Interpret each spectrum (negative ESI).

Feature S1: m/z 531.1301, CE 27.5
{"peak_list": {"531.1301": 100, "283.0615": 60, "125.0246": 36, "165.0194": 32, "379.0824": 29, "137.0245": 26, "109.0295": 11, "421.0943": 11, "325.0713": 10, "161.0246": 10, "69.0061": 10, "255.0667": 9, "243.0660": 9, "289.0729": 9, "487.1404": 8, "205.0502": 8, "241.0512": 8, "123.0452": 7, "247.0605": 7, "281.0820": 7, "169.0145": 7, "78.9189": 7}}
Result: Ion C29H23O10-, likely [M-H]- of C29H24O10; structure open. Confidence 0.99.
Peaks:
  531.1301 precursor
  487.1404 C28H23O8-
  421.0943 C23H17O8-
  379.0824 C21H15O7-
  325.0713 C18H13O6-
  289.0729 C15H13O6-
  283.0615 C16H11O5-
  281.0820 C17H13O4-
  255.0667 C15H11O4-
  243.0660 C14H11O4-
  241.0512 C14H9O4-
  205.0502 C11H9O4-
  169.0145 C7H5O5-
  165.0194 C8H5O4-
  161.0246 C9H5O3-
  137.0245 C7H5O3-
  125.0246 C6H5O3-
  123.0452 C7H7O2-
  109.0295 C6H5O2-

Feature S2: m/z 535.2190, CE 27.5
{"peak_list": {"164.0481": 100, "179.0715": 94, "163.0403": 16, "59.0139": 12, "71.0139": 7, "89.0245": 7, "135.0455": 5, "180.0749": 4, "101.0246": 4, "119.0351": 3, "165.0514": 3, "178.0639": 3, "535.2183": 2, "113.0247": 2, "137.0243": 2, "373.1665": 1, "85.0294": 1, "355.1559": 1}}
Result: Ion formula C27H35O11-; adduct and structure open. Confidence 0.99.
Peaks:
  535.2183 precursor
  179.0715 C10H11O3-
  164.0481 C9H8O3-•
  163.0403 C9H7O3-
  135.0455 C8H7O2-
  89.0245 C3H5O3-
  71.0139 C3H3O2-
  59.0139 C2H3O2-

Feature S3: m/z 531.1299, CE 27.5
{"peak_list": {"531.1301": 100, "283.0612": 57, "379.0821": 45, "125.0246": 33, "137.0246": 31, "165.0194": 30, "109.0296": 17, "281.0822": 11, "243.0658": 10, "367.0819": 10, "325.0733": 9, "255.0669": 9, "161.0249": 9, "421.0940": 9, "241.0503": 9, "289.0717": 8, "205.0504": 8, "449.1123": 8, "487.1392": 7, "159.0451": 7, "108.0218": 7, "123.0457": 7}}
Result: Ion C29H23O10-, likely [M-H]- of C29H24O10; structure open. Confidence 1.00.
Peaks:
  531.1301 precursor
  487.1392 C28H23O8-
  421.0940 C23H17O8-
  379.0821 C21H15O7-
  367.0819 C20H15O7-
  325.0733 C18H13O6-
  289.0717 C15H13O6-
  283.0612 C16H11O5-
  281.0822 C17H13O4-
  255.0669 C15H11O4-
  243.0658 C14H11O4-
  241.0503 C14H9O4-
  205.0504 C11H9O4-
  165.0194 C8H5O4-
  161.0249 C9H5O3-
  159.0451 C10H7O2-
  137.0246 C7H5O3-
  125.0246 C6H5O3-
  123.0457 C7H7O2-
  109.0296 C6H5O2-
  108.0218 C6H4O2-•

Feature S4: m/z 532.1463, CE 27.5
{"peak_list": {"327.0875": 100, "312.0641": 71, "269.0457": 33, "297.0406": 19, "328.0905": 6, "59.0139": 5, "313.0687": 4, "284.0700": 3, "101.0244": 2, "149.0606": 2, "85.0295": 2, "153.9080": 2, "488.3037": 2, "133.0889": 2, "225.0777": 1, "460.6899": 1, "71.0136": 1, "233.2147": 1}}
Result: Ion formula C25H26NO12-; adduct and structure open. Confidence 0.91.
Peaks:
  327.0875 C18H15O6-
  312.0641 C17H12O6-•
  297.0406 C16H9O6-
  269.0457 C15H9O5-
  59.0139 C2H3O2-

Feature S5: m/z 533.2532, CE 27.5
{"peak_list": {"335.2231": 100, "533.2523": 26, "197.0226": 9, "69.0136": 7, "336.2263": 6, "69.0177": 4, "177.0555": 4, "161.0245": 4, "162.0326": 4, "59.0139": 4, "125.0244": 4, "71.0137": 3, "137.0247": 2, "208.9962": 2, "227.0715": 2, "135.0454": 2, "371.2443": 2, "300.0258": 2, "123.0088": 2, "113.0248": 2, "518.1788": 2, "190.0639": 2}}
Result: Ion C26H42ClO9-, likely [M+Cl]- of C26H42O9; structure open. Likely class: Prenol lipids. Confidence 0.92.
Structure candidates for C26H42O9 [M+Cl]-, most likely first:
  CC1(C(=O)OC2OC(CO)C(O)C(O)C2O)CCCC2(C)C3CCC4CC3(CCC12)CC4(O)CO (0.24)
  CC1(C(O)CO)CC=C2C(CCC3C(C)(C(=O)OC4OC(CO)C(O)C(O)C4O)CCCC23C)C1 (0.14)
  CC1(C(=O)OC2OC(CO)C(O)C(O)C2O)CCCC2(C)C1CC(O)C13CC(CO)C(CCC21)C3 (0.04)
  other (0.58)
Peaks:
  533.2523 precursor
  335.2231 C20H31O4-
  197.0226 C6H10ClO5-

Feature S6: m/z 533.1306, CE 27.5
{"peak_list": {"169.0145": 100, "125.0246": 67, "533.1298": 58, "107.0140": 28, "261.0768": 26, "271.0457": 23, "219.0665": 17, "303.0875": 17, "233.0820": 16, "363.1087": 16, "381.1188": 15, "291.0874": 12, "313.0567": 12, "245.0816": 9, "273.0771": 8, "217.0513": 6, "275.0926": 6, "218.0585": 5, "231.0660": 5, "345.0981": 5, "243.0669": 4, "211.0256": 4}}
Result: Ion formula C25H25O13-; adduct and structure open. Likely class: Organooxygen compounds. Confidence 1.00.
Peaks:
  533.1298 precursor
  381.1188 C18H21O9-
  363.1087 C18H19O8-
  345.0981 C18H17O7-
  313.0567 C13H13O9-
  303.0875 C16H15O6-
  291.0874 C15H15O6-
  275.0926 C15H15O5-
  273.0771 C15H13O5-
  271.0457 C11H11O8-
  261.0768 C14H13O5-
  245.0816 C14H13O4-
  243.0669 C14H11O4-
  233.0820 C13H13O4-
  231.0660 C13H11O4-
  219.0665 C12H11O4-
  217.0513 C12H9O4-
  211.0256 C9H7O6-
  169.0145 C7H5O5-
  125.0246 C6H5O3-

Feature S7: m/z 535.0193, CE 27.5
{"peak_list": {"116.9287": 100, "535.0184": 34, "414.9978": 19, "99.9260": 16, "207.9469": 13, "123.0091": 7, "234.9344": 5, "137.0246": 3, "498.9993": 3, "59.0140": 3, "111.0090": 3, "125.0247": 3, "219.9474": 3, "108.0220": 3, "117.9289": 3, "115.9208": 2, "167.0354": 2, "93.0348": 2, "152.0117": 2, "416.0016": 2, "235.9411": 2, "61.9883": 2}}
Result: Unknown.

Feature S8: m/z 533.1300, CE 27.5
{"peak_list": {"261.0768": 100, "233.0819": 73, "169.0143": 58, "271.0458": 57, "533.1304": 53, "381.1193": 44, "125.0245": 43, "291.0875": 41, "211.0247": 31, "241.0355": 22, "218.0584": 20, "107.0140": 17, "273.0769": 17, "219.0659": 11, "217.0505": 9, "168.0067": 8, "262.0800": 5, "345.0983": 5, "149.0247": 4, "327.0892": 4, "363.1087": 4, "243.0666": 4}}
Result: Ion formula C25H25O13-; adduct and structure open. Likely class: Organooxygen compounds. Confidence 1.00.
Peaks:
  533.1304 precursor
  381.1193 C18H21O9-
  345.0983 C18H17O7-
  291.0875 C15H15O6-
  273.0769 C15H13O5-
  271.0458 C11H11O8-
  261.0768 C14H13O5-
  241.0355 C10H9O7-
  233.0819 C13H13O4-
  219.0659 C12H11O4-
  218.0584 C12H10O4-•
  217.0505 C12H9O4-
  211.0247 C9H7O6-
  169.0143 C7H5O5-
  149.0247 C8H5O3-
  125.0245 C6H5O3-

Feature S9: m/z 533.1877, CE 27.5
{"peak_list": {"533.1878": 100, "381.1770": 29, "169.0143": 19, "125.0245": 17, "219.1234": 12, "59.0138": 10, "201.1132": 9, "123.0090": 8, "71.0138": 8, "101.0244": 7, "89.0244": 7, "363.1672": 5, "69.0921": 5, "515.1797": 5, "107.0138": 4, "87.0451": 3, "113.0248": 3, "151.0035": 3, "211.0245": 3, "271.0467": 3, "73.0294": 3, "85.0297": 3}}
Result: Ion formula C23H33O14-; adduct and structure open. Confidence 0.99.
Peaks:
  533.1878 precursor
  381.1770 C16H29O10-
  363.1672 C16H27O9-
  271.0467 C11H11O8-
  219.1234 C10H19O5-
  211.0245 C9H7O6-
  201.1132 C10H17O4-
  169.0143 C7H5O5-
  125.0245 C6H5O3-
  113.0248 C5H5O3-
  101.0244 C4H5O3-
  89.0244 C3H5O3-
  87.0451 C4H7O2-
  85.0297 C4H5O2-
  73.0294 C3H5O2-
  71.0138 C3H3O2-
  59.0138 C2H3O2-

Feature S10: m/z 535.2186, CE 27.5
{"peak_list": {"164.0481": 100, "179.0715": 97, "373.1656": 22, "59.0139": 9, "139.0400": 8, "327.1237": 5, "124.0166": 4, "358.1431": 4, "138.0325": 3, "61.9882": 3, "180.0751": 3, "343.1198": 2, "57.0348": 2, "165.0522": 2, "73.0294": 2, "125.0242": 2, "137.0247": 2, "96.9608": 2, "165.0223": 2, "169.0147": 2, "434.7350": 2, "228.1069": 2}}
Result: Ion formula C27H35O11-; adduct and structure open. Confidence 0.99.
Peaks:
  373.1656 C21H25O6-
  327.1237 C19H19O5-
  179.0715 C10H11O3-
  164.0481 C9H8O3-•
  139.0400 C7H7O3-
  59.0139 C2H3O2-

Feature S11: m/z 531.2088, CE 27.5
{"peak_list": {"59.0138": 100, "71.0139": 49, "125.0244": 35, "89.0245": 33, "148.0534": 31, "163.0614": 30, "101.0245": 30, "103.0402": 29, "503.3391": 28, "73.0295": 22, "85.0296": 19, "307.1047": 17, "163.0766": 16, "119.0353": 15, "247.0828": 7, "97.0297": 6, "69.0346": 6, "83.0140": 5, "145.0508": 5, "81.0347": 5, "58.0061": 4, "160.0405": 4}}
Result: Ion formula C24H35O13-; adduct and structure open. Confidence 0.99.
Peaks:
  307.1047 C12H19O9-
  247.0828 C10H15O7-
  163.0766 C10H11O2-
  163.0614 C6H11O5-
  148.0534 C9H8O2-•
  145.0508 C6H9O4-
  125.0244 C6H5O3-
  119.0353 C4H7O4-
  103.0402 C4H7O3-
  101.0245 C4H5O3-
  97.0297 C5H5O2-
  89.0245 C3H5O3-
  85.0296 C4H5O2-
  83.0140 C4H3O2-
  81.0347 C5H5O-
  73.0295 C3H5O2-
  71.0139 C3H3O2-
  69.0346 C4H5O-
  59.0138 C2H3O2-

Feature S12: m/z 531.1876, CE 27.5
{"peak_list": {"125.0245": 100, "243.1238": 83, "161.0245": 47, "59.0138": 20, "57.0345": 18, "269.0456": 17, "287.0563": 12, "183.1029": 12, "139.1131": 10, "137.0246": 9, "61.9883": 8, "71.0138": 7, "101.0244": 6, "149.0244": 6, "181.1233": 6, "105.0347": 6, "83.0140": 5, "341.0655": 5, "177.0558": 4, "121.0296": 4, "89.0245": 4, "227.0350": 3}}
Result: Ion C27H31O11-, likely [M-H]- of C27H32O11; structure open. Confidence 0.97.
Peaks:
  287.0563 C15H11O6-
  269.0456 C15H9O5-
  243.1238 C12H19O5-
  183.1029 C10H15O3-
  181.1233 C11H17O2-
  177.0558 C10H9O3-
  161.0245 C9H5O3-
  149.0244 C8H5O3-
  139.1131 C9H15O-
  137.0246 C7H5O3-
  125.0245 C6H5O3-
  105.0347 C7H5O-
  101.0244 C4H5O3-
  83.0140 C4H3O2-
  71.0138 C3H3O2-
  59.0138 C2H3O2-
  57.0345 C3H5O-

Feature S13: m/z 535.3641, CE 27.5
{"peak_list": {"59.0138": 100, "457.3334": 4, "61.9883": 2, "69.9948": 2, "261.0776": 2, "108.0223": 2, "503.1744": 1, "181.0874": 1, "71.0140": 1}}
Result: Best ion formula, uncertain: C31H51O7-. Confidence 0.81.
Peaks:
  59.0138 C2H3O2-

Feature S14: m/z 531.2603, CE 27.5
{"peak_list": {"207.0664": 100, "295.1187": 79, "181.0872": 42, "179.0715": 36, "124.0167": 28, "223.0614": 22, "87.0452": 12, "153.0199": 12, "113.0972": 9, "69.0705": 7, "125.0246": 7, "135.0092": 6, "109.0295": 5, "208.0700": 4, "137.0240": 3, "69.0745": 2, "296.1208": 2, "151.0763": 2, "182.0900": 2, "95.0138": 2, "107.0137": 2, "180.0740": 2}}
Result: Best ion formula, uncertain: C29H39O9-. Confidence 0.84.
Structure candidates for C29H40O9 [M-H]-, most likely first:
  COc1cc(CCC2=C(C(=O)O)CC3(O)C(C)(CCC4(O)C(C)(C)CCC(=O)C43C)O2)cc(OC)c1OC (0.14)
  other (0.86)
Peaks:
  295.1187 C15H19O6-
  223.0614 C11H11O5-
  207.0664 C11H11O4-
  181.0872 C10H13O3-
  179.0715 C10H11O3-
  153.0199 C7H5O4-
  125.0246 C6H5O3-
  124.0167 C6H4O3-•
  113.0972 C7H13O-
  109.0295 C6H5O2-
  87.0452 C4H7O2-
  69.0705 C5H9-

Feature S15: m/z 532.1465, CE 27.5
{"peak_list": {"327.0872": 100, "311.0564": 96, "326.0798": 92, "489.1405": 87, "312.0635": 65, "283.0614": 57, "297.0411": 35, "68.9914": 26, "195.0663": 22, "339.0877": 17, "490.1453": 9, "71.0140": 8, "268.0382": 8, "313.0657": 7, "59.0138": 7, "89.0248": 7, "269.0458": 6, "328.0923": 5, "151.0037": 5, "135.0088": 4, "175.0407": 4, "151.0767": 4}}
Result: Ion formula C25H26NO12-; adduct and structure open. Confidence 0.90.
Structure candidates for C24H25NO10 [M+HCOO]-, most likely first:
  COc1ccc(C=C2Oc3cc(OCC(=O)NC(C(=O)O)C(C)O)ccc3C2=O)c(OC)c1OC (0.15)
  COc1cc(C=C2Oc3cc(OCC(=O)NC(C(=O)O)C(C)O)ccc3C2=O)cc(OC)c1OC (0.03)
  other (0.82)
Peaks:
  489.1405 C24H25O11-
  339.0877 C19H15O6-
  327.0872 C18H15O6-
  326.0798 C18H14O6-•
  312.0635 C17H12O6-•
  311.0564 C17H11O6-
  297.0411 C16H9O6-
  283.0614 C16H11O5-
  269.0458 C15H9O5-
  195.0663 C10H11O4-
  175.0407 C10H7O3-
  89.0248 C3H5O3-
  71.0140 C3H3O2-
  59.0138 C2H3O2-

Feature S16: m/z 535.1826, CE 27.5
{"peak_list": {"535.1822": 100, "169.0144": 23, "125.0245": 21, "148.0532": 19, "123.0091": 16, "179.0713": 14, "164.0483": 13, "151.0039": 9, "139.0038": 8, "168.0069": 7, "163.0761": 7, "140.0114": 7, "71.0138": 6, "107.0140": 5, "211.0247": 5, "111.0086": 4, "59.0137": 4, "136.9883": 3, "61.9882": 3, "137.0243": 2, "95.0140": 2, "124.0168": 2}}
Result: Ion formula C26H31O12-; adduct and structure open. Confidence 0.99.
Peaks:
  535.1822 precursor
  211.0247 C9H7O6-
  179.0713 C10H11O3-
  169.0144 C7H5O5-
  168.0069 C7H4O5-•
  164.0483 C9H8O3-•
  163.0761 C10H11O2-
  148.0532 C9H8O2-•
  140.0114 C6H4O4-•
  137.0243 C7H5O3-
  125.0245 C6H5O3-
  111.0086 C5H3O3-
  95.0140 C5H3O2-
  71.0138 C3H3O2-
  59.0137 C2H3O2-

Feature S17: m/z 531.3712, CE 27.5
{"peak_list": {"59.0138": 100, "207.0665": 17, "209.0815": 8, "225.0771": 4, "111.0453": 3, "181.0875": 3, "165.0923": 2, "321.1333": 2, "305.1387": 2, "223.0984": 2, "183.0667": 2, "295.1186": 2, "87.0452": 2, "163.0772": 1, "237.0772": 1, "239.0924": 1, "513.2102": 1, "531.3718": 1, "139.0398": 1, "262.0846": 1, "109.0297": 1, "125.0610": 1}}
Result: Unassigned.

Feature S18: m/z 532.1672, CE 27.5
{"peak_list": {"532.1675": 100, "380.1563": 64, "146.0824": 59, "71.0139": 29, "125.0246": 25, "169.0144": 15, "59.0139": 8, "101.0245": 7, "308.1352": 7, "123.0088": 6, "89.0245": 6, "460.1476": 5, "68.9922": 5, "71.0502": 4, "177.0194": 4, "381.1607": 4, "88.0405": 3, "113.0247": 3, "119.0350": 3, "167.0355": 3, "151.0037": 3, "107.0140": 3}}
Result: Ion C22H30NO14-, likely [M-H]- of C22H31NO14; structure open. Confidence 0.99.
Peaks:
  532.1675 precursor
  460.1476 C19H26NO12-
  380.1563 C15H26NO10-
  308.1352 C12H22NO8-
  177.0194 C9H5O4-
  169.0144 C7H5O5-
  167.0355 C8H7O4-
  146.0824 C6H12NO3-
  125.0246 C6H5O3-
  119.0350 C4H7O4-
  113.0247 C5H5O3-
  101.0245 C4H5O3-
  89.0245 C3H5O3-
  88.0405 C3H6NO2-
  71.0502 C4H7O-
  71.0139 C3H3O2-
  59.0139 C2H3O2-

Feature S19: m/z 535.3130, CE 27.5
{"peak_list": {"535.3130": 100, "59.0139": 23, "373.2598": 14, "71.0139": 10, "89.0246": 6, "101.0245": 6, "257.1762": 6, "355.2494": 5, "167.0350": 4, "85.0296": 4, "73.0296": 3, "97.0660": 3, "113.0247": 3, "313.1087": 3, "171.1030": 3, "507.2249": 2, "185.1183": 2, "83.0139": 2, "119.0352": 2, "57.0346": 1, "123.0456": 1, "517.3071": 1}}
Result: Ion C26H47O11-, likely [M-H]- of C26H48O11; structure open. Confidence 0.94.
Peaks:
  535.3130 precursor
  373.2598 C20H37O6-
  355.2494 C20H35O5-
  257.1762 C14H25O4-
  185.1183 C10H17O3-
  171.1030 C9H15O3-
  167.0350 C8H7O4-
  123.0456 C7H7O2-
  119.0352 C4H7O4-
  113.0247 C5H5O3-
  101.0245 C4H5O3-
  97.0660 C6H9O-
  89.0246 C3H5O3-
  85.0296 C4H5O2-
  83.0139 C4H3O2-
  73.0296 C3H5O2-
  71.0139 C3H3O2-
  59.0139 C2H3O2-
  57.0346 C3H5O-

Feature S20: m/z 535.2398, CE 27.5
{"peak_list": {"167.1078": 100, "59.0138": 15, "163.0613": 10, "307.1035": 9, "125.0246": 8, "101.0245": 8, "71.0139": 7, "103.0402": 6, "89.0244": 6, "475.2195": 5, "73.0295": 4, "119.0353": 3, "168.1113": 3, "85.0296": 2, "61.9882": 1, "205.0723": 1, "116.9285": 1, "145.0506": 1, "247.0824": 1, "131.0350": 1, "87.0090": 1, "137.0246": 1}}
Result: Ion formula C24H39O13-; adduct and structure open. Confidence 1.00.
Peaks:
  475.2195 C22H35O11-
  307.1035 C12H19O9-
  167.1078 C10H15O2-
  163.0613 C6H11O5-
  125.0246 C6H5O3-
  103.0402 C4H7O3-
  101.0245 C4H5O3-
  89.0244 C3H5O3-
  73.0295 C3H5O2-
  71.0139 C3H3O2-
  59.0138 C2H3O2-

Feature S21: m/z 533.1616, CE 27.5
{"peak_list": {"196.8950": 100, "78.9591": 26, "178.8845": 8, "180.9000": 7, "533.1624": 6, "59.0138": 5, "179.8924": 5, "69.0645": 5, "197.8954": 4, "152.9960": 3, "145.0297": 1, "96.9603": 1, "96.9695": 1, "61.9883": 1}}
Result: No confident match or formula.

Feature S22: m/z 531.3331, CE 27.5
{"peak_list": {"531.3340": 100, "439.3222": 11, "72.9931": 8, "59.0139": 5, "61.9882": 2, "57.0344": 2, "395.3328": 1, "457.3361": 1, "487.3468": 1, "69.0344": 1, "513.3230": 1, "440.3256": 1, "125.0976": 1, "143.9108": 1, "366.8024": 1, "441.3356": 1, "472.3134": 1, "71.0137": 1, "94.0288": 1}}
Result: Ion formula C31H47O7-; adduct and structure open. Confidence 0.90.
Peaks:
  531.3340 precursor
  513.3230 C31H45O6-
  439.3222 C29H43O3-
  395.3328 C28H43O-
  125.0976 C8H13O-
  72.9931 C2HO3-
  71.0137 C3H3O2-
  69.0344 C4H5O-
  59.0139 C2H3O2-
  57.0344 C3H5O-

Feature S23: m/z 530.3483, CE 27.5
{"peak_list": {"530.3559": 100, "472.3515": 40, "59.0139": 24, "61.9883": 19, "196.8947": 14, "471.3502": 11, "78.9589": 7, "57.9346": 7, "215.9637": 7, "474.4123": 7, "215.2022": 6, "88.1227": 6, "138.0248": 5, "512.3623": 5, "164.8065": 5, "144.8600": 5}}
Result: Unassigned.

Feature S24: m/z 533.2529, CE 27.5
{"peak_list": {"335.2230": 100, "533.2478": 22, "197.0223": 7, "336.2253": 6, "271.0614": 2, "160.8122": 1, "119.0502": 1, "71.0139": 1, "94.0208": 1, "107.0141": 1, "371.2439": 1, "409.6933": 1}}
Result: Ion C26H42ClO9-, likely [M+Cl]- of C26H42O9; structure open. Likely class: Prenol lipids. Confidence 0.96.
Structure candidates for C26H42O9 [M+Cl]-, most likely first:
  CC1(C(=O)OC2OC(CO)C(O)C(O)C2O)CCCC2(C)C3CCC4CC3(CCC12)CC4(O)CO (0.24)
  CC1(C(O)CO)CC=C2C(CCC3C(C)(C(=O)OC4OC(CO)C(O)C(O)C4O)CCCC23C)C1 (0.14)
  CC1(C(=O)OC2OC(CO)C(O)C(O)C2O)CCCC2(C)C1CC(O)C13CC(CO)C(CCC21)C3 (0.04)
  other (0.58)
Peaks:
  533.2478 precursor
  335.2230 C20H31O4-
  197.0223 C6H10ClO5-

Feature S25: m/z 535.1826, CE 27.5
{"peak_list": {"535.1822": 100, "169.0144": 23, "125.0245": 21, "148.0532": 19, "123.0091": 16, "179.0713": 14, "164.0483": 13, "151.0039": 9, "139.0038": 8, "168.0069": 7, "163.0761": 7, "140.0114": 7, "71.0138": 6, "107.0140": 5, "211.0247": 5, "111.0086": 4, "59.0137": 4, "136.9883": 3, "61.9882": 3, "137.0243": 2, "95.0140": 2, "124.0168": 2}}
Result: Ion formula C26H31O12-; adduct and structure open. Confidence 0.99.
Peaks:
  535.1822 precursor
  211.0247 C9H7O6-
  179.0713 C10H11O3-
  169.0144 C7H5O5-
  168.0069 C7H4O5-•
  164.0483 C9H8O3-•
  163.0761 C10H11O2-
  148.0532 C9H8O2-•
  140.0114 C6H4O4-•
  137.0243 C7H5O3-
  125.0245 C6H5O3-
  111.0086 C5H3O3-
  95.0140 C5H3O2-
  71.0138 C3H3O2-
  59.0137 C2H3O2-

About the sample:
Species named by the depositors: Callistemon rigidus
Instrument: Q Exactive
Project: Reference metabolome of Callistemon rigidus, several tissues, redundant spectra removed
